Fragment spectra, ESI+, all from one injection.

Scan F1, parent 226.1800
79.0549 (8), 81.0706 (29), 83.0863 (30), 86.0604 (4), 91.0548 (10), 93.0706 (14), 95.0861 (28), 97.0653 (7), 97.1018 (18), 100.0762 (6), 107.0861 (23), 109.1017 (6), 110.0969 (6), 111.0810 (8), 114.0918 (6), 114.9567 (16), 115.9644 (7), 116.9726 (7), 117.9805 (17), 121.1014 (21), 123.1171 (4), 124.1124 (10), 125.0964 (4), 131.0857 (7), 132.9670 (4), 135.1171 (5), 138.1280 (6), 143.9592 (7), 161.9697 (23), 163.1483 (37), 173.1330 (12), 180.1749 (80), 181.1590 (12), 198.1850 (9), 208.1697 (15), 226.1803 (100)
Composition C13H24NO2+; not identified further. Observed at 5.0 min.
Peak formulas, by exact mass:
- 226.1803 precursor
- 208.1697 C13H22NO+ loss of H2O
- 198.1850 C12H24NO+ loss of CO
- 181.1590 C12H21O+ loss of CH3NO
- 180.1749 C12H22N+ loss of CH2O2
- 173.1330 C13H17+ loss of 2 H2O + NH3
- 163.1483 C12H19+ loss of CH5NO2
- 138.1280 C9H16N+ loss of C4H8O2
- 135.1171 C10H15+ loss of C3H9NO2
- 131.0857 C10H11+ loss of C3H13NO2
- 125.0964 C8H13O+
- 124.1124 C8H14N+
- 123.1171 C9H15+
- 121.1014 C9H13+
- 114.0918 C6H12NO+
- 111.0810 C7H11O+
- 110.0969 C7H12N+
- 109.1017 C8H13+
- 107.0861 C8H11+
- 100.0762 C5H10NO+
- 97.1018 C7H13+
- 97.0653 C6H9O+
- 95.0861 C7H11+
- 93.0706 C7H9+
- 91.0548 C7H7+
- 86.0604 C4H8NO+
- 83.0863 C6H11+
- 81.0706 C6H9+
- 79.0549 C6H7+

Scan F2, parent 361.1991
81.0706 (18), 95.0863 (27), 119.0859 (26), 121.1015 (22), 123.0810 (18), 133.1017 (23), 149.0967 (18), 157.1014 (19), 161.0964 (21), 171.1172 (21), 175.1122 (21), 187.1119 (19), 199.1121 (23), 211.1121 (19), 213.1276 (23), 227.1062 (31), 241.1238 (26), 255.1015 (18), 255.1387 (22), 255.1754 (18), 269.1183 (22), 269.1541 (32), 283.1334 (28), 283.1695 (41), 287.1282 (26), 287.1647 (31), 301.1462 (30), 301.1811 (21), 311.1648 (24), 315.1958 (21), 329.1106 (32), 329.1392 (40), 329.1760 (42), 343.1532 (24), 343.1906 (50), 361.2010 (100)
Composition C21H29O5+; not identified further. Observed at 5.0 min.
Peak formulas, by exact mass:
- 361.2010 precursor
- 343.1906 C21H27O4+ loss of H2O
- 329.1760 C20H25O4+ loss of CH4O
- 315.1958 C20H27O3+ loss of CH2O2
- 311.1648 C20H23O3+ loss of CH6O2
- 301.1811 C19H25O3+ loss of C2H4O2
- 287.1647 C18H23O3+ loss of C3H6O2
- 287.1282 C17H19O4+ loss of C4H10O
- 283.1695 C19H23O2+ loss of C2H6O3
- 283.1334 C18H19O3+ loss of C3H10O2
- 269.1541 C18H21O2+ loss of C3H8O3
- 255.1754 C18H23O+
- 255.1387 C17H19O2+
- 241.1238 C16H17O2+
- 227.1062 C15H15O2+
- 213.1276 C15H17O+
- 211.1121 C15H15O+
- 199.1121 C14H15O+
- 187.1119 C13H15O+
- 175.1122 C12H15O+
- 171.1172 C13H15+
- 161.0964 C11H13O+
- 157.1014 C12H13+
- 149.0967 C10H13O+
- 133.1017 C10H13+
- 123.0810 C8H11O+
- 121.1015 C9H13+
- 119.0859 C9H11+
- 95.0863 C7H11+
- 81.0706 C6H9+

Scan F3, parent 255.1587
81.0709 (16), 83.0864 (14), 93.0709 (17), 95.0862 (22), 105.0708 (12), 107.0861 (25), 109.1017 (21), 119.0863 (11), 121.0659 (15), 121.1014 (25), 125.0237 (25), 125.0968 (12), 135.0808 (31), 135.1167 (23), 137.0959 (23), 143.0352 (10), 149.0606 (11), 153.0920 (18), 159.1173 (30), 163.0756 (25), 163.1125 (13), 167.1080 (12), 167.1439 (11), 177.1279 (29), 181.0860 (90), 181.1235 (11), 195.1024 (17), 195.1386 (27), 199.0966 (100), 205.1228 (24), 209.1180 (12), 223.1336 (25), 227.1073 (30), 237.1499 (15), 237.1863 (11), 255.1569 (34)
Composition C14H23O4+; not identified further. Another ion of the same compound would help confirm this. Observed at 5.0 min.
Peak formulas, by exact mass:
- 255.1569 precursor
- 237.1499 C14H21O3+ loss of H2O
- 223.1336 C13H19O3+ loss of CH4O
- 209.1180 C12H17O3+ loss of C2H6O
- 205.1228 C13H17O2+ loss of CH6O2
- 199.0966 C10H15O4+ loss of C4H8
- 195.1386 C12H19O2+ loss of C2H4O2
- 195.1024 C11H15O3+ loss of C3H8O
- 181.1235 C11H17O2+ loss of C3H6O2
- 181.0860 C10H13O3+ loss of C4H10O
- 177.1279 C12H17O+ loss of C2H6O3
- 167.1439 C11H19O+ loss of C3H4O3
- 167.1080 C10H15O2+ loss of C4H8O2
- 163.1125 C11H15O+ loss of C3H8O3
- 159.1173 C12H15+ loss of C2H8O4
- 153.0920 C9H13O2+
- 143.0352 C6H7O4+
- 137.0959 C9H13O+
- 135.1167 C10H15+
- 135.0808 C9H11O+
- 125.0968 C8H13O+
- 125.0237 C6H5O3+
- 121.1014 C9H13+
- 121.0659 C8H9O+
- 119.0863 C9H11+
- 109.1017 C8H13+
- 107.0861 C8H11+
- 105.0708 C8H9+
- 95.0862 C7H11+
- 93.0709 C7H9+
- 83.0864 C6H11+
- 81.0709 C6H9+

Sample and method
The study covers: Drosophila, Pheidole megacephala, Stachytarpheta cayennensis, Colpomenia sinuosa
Instrument: Q Exactive
Method: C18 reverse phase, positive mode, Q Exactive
Material: seawater dissolved organic matter
Latitude and longitude as deposited: 21.62 N, 158.01 W
Extract: methanol (100%)
Study: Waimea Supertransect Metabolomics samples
